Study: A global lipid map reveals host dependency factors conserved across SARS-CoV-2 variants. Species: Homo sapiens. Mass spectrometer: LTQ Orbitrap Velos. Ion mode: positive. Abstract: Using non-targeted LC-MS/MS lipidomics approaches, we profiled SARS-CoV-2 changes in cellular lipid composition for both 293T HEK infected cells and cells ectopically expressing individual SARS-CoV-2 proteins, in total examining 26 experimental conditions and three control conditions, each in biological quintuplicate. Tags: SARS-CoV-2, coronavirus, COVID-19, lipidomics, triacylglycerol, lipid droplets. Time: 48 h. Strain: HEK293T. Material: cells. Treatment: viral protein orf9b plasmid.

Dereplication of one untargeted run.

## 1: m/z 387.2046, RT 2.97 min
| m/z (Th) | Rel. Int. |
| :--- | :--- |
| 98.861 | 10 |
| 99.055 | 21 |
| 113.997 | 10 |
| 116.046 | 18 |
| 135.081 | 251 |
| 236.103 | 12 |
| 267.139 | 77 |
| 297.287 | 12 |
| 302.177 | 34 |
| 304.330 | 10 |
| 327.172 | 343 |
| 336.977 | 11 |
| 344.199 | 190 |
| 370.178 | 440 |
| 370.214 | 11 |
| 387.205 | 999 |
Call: Composition C20H27N4O4+; not identified further. Confidence 0.97.
Peak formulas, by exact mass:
- 99.055 = C4H7N2O+
- 135.081 = C9H11O+
- 267.139 = C18H19O2+
- 302.177 = C18H24NO3+ loss of C2H3N3O
- 327.172 = C19H23N2O3+ loss of CH4N2O
- 344.199 = C19H26N3O3+ loss of HNCO
- 370.178 = C20H24N3O4+ loss of NH3
- 387.205 = C20H27N4O4+ (precursor)

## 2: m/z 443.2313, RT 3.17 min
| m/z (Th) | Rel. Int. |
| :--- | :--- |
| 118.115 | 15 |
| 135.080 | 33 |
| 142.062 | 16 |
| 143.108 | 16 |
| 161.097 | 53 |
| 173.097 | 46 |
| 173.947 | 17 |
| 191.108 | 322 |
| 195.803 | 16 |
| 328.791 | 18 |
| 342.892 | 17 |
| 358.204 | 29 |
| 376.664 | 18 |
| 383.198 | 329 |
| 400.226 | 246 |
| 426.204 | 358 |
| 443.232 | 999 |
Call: Best ion formula, uncertain: C23H31N4O5+. Confidence 0.68.
Peak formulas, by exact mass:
- 135.080 = C9H11O+
- 142.062 = C5H8N3O2+
- 143.108 = C8H15O2+
- 161.097 = C11H13O+
- 173.097 = C12H13O+
- 191.108 = C12H15O2+
- 358.204 = C21H28NO4+ loss of C2H3N3O
- 383.198 = C22H27N2O4+ loss of CH4N2O
- 400.226 = C22H30N3O4+ loss of HNCO
- 426.204 = C23H28N3O5+ loss of NH3
- 443.232 = C23H31N4O5+ (precursor)

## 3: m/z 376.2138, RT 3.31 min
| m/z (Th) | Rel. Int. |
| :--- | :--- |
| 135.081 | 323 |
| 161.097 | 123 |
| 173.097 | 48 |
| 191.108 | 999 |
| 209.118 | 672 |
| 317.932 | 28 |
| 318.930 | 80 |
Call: [M+NH4]+ of Bisphenol A (2,3-dihydroxypropyl) glycidyl ether (C21H26O5); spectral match. CC(C)(c1ccc(OCC(O)CO)cc1)c1ccc(OCC2CO2)cc1.
Peak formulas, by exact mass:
- 135.081 = C9H11O+
- 161.097 = C11H13O+
- 173.097 = C12H13O+
- 191.108 = C12H15O2+
- 209.118 = C12H17O3+

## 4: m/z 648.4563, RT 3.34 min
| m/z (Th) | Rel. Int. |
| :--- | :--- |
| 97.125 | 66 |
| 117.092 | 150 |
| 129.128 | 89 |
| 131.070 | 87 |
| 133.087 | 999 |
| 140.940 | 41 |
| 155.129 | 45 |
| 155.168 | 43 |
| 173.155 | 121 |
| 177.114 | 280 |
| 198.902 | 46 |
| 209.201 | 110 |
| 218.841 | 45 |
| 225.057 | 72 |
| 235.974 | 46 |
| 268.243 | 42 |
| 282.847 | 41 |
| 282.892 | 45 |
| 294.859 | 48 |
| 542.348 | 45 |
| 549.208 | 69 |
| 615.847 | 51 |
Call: Likely formula C30H62O13 ([M+NH4]+, ion C30H66NO13+). Class: Organooxygen compounds. Confidence 0.92.
Chance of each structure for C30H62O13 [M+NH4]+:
- CCCCCCOCCOCCOCCOCCOCCOCCOCCOCCOCCOCCOCCOCCO (0.48)
- CCC(C)CCOCCOCCOCCOCCOCCOCCOCCOCCOCCOCCOCCOCCO (in silico) (0.03)
- something else (0.49)
Peak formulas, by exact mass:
- 117.092 = C6H13O2+
- 129.128 = C8H17O+
- 131.070 = C6H11O3+
- 133.087 = C6H13O3+
- 173.155 = C10H21O2+
- 177.114 = C8H17O4+

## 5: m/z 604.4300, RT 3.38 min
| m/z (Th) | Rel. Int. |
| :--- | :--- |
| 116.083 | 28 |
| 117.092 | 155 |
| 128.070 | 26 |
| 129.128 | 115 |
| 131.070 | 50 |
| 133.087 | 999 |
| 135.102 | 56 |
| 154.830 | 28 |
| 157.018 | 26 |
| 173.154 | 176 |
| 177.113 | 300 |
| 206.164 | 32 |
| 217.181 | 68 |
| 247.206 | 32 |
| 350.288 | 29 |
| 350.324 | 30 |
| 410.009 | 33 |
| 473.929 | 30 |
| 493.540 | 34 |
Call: Likely formula C28H58O12 ([M+NH4]+, ion C28H62NO12+). Confidence 0.97.
Chance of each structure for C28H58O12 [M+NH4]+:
- CCCCCCOCCOCCOCCOCCOCCOCCOCCOCCOCCOCCOCCO (0.47)
- CCC(C)CCOCCOCCOCCOCCOCCOCCOCCOCCOCCOCCOCCO (in silico) (0.05)
- something else (0.48)
Peak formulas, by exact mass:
- 117.092 = C6H13O2+
- 129.128 = C8H17O+
- 131.070 = C6H11O3+
- 133.087 = C6H13O3+
- 135.102 = C6H15O3+
- 173.154 = C10H21O2+
- 177.113 = C8H17O4+
- 217.181 = C12H25O3+

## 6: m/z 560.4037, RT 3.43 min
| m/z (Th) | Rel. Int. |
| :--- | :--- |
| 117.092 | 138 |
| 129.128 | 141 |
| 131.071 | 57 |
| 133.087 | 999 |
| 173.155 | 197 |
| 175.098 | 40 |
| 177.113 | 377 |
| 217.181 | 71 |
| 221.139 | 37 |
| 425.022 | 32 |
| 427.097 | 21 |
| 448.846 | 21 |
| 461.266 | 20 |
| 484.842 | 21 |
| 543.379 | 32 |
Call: Likely formula C26H54O11 ([M+NH4]+, ion C26H58NO11+). Class: Organooxygen compounds. Confidence 0.98.
Chance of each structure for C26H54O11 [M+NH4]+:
- CCCCCCOCCOCCOCCOCCOCCOCCOCCOCCOCCOCCO (0.45)
- CCC(C)CCOCCOCCOCCOCCOCCOCCOCCOCCOCCOCCO (in silico) (0.05)
- something else (0.50)
Peak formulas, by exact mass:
- 117.092 = C6H13O2+
- 129.128 = C8H17O+
- 131.071 = C6H11O3+
- 133.087 = C6H13O3+
- 173.155 = C10H21O2+
- 175.098 = C8H15O4+
- 177.113 = C8H17O4+
- 217.181 = C12H25O3+

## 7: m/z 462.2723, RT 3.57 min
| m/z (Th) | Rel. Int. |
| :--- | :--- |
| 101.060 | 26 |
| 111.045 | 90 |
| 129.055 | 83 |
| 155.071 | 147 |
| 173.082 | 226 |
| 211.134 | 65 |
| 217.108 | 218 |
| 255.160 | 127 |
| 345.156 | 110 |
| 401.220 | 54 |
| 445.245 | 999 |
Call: Likely formula C22H36O9 ([M+NH4]+, ion C22H40NO9+). Confidence 0.82.
Peak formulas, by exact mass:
- 111.045 = C6H7O2+
- 129.055 = C6H9O3+
- 155.071 = C8H11O3+
- 173.082 = C8H13O4+
- 211.134 = C12H19O3+
- 217.108 = C10H17O5+
- 255.160 = C14H23O4+
- 345.156 = C16H25O8+
- 401.220 = C20H33O8+ loss of C2H7NO
- 445.245 = C22H37O9+ loss of NH3

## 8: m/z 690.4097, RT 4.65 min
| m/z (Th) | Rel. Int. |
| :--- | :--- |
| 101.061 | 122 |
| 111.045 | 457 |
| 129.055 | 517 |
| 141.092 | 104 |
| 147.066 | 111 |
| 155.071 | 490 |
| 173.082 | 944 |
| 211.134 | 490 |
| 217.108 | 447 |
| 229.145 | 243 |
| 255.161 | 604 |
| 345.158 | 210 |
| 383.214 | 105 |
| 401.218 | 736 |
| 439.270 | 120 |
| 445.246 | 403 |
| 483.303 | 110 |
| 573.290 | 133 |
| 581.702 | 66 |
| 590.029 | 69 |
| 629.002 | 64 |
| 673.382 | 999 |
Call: Best ion formula, uncertain: C34H60NO13+. Class: Carboxylic acids and derivatives. Confidence 0.81.
Peak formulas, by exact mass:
- 101.061 = C5H9O2+
- 111.045 = C6H7O2+
- 129.055 = C6H9O3+
- 141.092 = C8H13O2+
- 147.066 = C6H11O4+
- 155.071 = C8H11O3+
- 173.082 = C8H13O4+
- 211.134 = C12H19O3+
- 217.108 = C10H17O5+
- 229.145 = C12H21O4+
- 255.161 = C14H23O4+
- 345.158 = C19H23NO5+•
- 401.218 = C20H33O8+
- 445.246 = C22H37O9+
- 673.382 = C34H57O13+ loss of NH3

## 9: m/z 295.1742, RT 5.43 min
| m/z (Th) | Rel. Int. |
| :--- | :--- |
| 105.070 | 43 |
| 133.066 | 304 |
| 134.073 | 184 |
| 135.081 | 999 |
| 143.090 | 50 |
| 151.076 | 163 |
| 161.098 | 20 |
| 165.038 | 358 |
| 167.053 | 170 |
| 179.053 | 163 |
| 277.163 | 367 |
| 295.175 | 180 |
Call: Best ion formula, uncertain: C17H27O2S+. Confidence 0.79.
Peak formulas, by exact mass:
- 105.070 = C8H9+
- 133.066 = C9H9O+
- 134.073 = C9H10O+•
- 135.081 = C9H11O+
- 143.090 = C8H15S+
- 151.076 = C9H11O2+
- 165.038 = C9H9OS+
- 167.053 = C9H11OS+
- 179.053 = C10H11OS+
- 277.163 = C17H25OS+ loss of H2O
- 295.175 = C17H27O2S+ (precursor)

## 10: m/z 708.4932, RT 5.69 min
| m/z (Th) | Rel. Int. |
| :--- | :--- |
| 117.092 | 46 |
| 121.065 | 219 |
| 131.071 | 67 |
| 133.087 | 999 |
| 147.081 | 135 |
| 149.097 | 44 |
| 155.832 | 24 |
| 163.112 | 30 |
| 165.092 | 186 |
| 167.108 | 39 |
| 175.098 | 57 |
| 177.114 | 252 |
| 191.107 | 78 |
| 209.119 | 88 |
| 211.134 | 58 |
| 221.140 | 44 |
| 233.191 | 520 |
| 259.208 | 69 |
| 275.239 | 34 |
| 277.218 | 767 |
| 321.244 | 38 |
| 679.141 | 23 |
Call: Likely formula C36H66O12 ([M+NH4]+, ion C36H70NO12+). Confidence 0.90.
Chance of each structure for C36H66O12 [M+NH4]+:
- Octoxynol-11, CC(C)(C)CC(C)(C)c1ccc(OCCOCCOCCOCCOCCOCCOCCOCCOCCOCCOCCO)cc1 (0.44)
- CCCCCCCCc1ccc(OCCOCCOCCOCCOCCOCCOCCOCCOCCOCCOCCO)cc1 (0.20)
- something else (0.36)
Peak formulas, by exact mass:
- 117.092 = C6H13O2+
- 121.065 = C8H9O+
- 131.071 = C6H11O3+
- 133.087 = C6H13O3+
- 147.081 = C10H11O+
- 149.097 = C10H13O+
- 165.092 = C10H13O2+
- 175.098 = C8H15O4+
- 177.114 = C8H17O4+
- 191.107 = C12H15O2+
- 209.119 = C12H17O3+
- 211.134 = C12H19O3+
- 221.140 = C10H21O5+
- 233.191 = C16H25O+
- 259.208 = C18H27O+
- 277.218 = C18H29O2+

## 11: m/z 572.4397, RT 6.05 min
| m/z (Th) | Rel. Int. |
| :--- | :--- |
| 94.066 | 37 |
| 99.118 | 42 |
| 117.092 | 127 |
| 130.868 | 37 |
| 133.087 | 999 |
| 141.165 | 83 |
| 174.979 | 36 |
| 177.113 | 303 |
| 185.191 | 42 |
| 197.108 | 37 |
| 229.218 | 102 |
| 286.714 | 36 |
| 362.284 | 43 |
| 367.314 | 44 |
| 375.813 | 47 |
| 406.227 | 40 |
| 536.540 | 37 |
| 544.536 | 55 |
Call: Likely formula C28H58O10 ([M+NH4]+, ion C28H62NO10+). Confidence 0.97.
Chance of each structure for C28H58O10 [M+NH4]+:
- CCCCCCCCCCOCCOCCOCCOCCOCCOCCOCCOCCOCCO (0.50)
- CC(C)CCCCCCCOCCOCCOCCOCCOCCOCCOCCOCCOCCO (0.05)
- something else (0.45)
Peak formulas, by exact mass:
- 99.118 = C7H15+
- 117.092 = C6H13O2+
- 133.087 = C6H13O3+
- 141.165 = C10H21+
- 177.113 = C8H17O4+
- 185.191 = C12H25O+
- 229.218 = C14H29O2+

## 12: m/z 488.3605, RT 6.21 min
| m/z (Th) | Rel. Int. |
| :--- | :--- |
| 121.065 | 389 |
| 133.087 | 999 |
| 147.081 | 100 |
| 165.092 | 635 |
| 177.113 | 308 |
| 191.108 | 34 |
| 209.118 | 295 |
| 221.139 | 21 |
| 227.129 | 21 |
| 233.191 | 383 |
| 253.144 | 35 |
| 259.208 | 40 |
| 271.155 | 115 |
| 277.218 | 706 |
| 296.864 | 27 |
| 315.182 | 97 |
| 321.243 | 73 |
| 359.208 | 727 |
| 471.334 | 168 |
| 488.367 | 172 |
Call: Composition C26H50NO7+; not identified further. Confidence 1.00.
Peak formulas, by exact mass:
- 121.065 = C8H9O+
- 147.081 = C10H11O+
- 165.092 = C10H13O2+
- 209.118 = C12H17O3+
- 233.191 = C16H25O+
- 271.155 = C14H23O5+
- 315.182 = C16H27O6+
- 359.208 = C18H31O7+
- 471.334 = C26H47O7+ loss of NH3
- 488.367 = C26H50NO7+ (precursor)

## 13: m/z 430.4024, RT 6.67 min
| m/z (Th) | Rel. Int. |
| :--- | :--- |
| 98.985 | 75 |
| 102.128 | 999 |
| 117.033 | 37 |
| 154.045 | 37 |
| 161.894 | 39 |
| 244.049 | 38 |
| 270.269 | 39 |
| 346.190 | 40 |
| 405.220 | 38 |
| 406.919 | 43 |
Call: No confident match or formula.

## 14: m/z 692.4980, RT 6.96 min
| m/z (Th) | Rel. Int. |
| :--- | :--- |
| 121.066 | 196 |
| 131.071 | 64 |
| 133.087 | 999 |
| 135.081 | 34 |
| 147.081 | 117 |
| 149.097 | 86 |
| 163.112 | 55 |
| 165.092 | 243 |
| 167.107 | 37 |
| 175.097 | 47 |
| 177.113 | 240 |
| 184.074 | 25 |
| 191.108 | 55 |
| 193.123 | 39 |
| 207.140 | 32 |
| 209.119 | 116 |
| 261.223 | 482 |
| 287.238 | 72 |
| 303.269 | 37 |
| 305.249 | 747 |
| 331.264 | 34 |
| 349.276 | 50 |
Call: Likely formula C36H66O11 ([M+NH4]+, ion C36H70NO11+). Confidence 0.92.
Chance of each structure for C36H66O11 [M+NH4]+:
- CCCCCCCCCCc1ccc(OCCOCCOCCOCCOCCOCCOCCOCCOCCOCCO)cc1 (in silico) (0.19)
- CCCCCCCCCCc1ccccc1OCCOCCOCCOCCOCCOCCOCCOCCOCCOCCO (0.04)
- something else (0.77)
Peak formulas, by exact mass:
- 121.066 = C8H9O+
- 131.071 = C6H11O3+
- 133.087 = C6H13O3+
- 147.081 = C10H11O+
- 149.097 = C10H13O+
- 163.112 = C11H15O+
- 165.092 = C10H13O2+
- 175.097 = C8H15O4+
- 177.113 = C8H17O4+
- 191.108 = C12H15O2+
- 209.119 = C12H17O3+
- 261.223 = C18H29O+
- 287.238 = C20H31O+
- 305.249 = C20H33O2+
- 349.276 = C22H37O3+

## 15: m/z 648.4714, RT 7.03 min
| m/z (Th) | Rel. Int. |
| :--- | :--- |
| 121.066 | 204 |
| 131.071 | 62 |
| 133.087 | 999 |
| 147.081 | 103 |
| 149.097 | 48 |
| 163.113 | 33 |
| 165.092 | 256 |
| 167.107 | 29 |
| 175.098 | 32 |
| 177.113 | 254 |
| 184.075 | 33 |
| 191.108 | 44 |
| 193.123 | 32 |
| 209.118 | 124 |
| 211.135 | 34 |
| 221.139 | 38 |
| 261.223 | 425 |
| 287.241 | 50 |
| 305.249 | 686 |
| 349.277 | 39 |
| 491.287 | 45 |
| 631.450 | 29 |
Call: Likely formula C34H62O10 ([M+NH4]+, ion C34H66NO10+). Confidence 0.96.
Chance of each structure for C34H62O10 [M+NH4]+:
- CCCCCCCCCCc1ccc(OCCOCCOCCOCCOCCOCCOCCOCCOCCO)cc1 (in silico) (0.15)
- something else (0.85)
Peak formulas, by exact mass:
- 121.066 = C8H9O+
- 131.071 = C6H11O3+
- 147.081 = C10H11O+
- 149.097 = C10H13O+
- 165.092 = C10H13O2+
- 191.108 = C12H15O2+
- 209.118 = C12H17O3+
- 261.223 = C18H29O+
- 305.249 = C20H33O2+
- 491.287 = C24H43O10+

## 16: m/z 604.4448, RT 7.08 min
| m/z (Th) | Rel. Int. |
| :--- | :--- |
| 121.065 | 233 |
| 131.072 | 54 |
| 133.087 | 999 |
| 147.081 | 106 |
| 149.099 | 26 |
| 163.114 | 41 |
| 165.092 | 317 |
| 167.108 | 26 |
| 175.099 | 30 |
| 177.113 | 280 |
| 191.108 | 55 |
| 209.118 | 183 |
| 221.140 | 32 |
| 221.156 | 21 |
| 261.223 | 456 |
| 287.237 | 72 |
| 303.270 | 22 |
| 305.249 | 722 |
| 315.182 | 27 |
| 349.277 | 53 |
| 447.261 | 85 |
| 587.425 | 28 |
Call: Likely formula C32H58O9 ([M+NH4]+, ion C32H62NO9+). Confidence 0.93.
Chance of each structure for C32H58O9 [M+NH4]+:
- CCCCCCCCCCc1ccc(OCCOCCOCCOCCOCCOCCOCCOCCO)cc1 (in silico) (0.07)
- CCCCCCCC(C)(C)c1ccc(OCCOCCOCCOCCOCCOCCOCCOCCO)cc1 (in silico) (0.04)
- something else (0.89)
Peak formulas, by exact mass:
- 121.065 = C8H9O+
- 131.072 = C6H11O3+
- 147.081 = C10H11O+
- 163.114 = C11H15O+
- 165.092 = C10H13O2+
- 191.108 = C12H15O2+
- 209.118 = C12H17O3+
- 261.223 = C18H29O+
- 305.249 = C20H33O2+
- 447.261 = C22H39O9+

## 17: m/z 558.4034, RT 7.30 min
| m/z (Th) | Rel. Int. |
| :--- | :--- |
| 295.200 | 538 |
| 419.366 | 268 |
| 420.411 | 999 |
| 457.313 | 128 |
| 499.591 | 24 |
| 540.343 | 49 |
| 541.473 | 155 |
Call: No annotation.

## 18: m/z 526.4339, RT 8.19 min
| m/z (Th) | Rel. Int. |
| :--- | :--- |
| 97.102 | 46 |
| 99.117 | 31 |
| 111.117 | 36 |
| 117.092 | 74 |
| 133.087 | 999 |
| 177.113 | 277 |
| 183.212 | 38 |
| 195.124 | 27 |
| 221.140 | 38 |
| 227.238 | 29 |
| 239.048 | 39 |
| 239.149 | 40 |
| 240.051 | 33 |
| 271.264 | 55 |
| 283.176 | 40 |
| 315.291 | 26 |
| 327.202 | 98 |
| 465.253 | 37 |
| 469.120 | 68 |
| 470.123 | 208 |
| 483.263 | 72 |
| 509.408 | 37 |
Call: Likely formula C27H56O8 ([M+NH4]+, ion C27H60NO8+). Confidence 0.94.
Chance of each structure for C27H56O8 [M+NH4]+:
- CCCCCCCCCCCCCOCCOCCOCCOCCOCCOCCOCCO (0.23)
- CC(C)CCCCCCCCCCOCCOCCOCCOCCOCCOCCOCCO (0.15)
- something else (0.62)
Peak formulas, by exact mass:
- 97.102 = C7H13+
- 117.092 = C6H13O2+
- 271.264 = C17H35O2+
- 283.176 = C12H27O7+
- 327.202 = C14H31O8+

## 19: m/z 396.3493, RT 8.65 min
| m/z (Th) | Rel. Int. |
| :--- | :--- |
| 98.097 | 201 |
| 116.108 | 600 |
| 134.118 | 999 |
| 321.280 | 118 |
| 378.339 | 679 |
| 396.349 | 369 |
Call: Likely formula C24H45NO3 ([M+H]+, ion C24H46NO3+). Confidence 0.99.
Peak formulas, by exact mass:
- 98.097 = C6H12N+
- 116.108 = C6H14NO+
- 134.118 = C6H16NO2+
- 321.280 = C21H37O2+ loss of C3H9NO
- 378.339 = C24H44NO2+ loss of H2O
- 396.349 = C24H46NO3+ (precursor)

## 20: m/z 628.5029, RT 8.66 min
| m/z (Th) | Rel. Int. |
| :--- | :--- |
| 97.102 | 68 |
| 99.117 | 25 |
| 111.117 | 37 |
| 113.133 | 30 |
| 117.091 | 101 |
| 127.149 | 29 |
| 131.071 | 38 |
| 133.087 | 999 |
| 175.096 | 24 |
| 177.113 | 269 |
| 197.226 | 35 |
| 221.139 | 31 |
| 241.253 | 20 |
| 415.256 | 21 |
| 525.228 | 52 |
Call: Likely formula C32H66O10 ([M+NH4]+, ion C32H70NO10+). Confidence 0.75.
Chance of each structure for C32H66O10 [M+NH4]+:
- CCCCCCCCCCCCCCOCCOCCOCCOCCOCCOCCOCCOCCOCCO (0.51)
- something else (0.49)
Peak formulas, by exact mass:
- 97.102 = C7H13+
- 117.091 = C6H13O2+
- 133.087 = C6H13O3+
- 177.113 = C8H17O4+
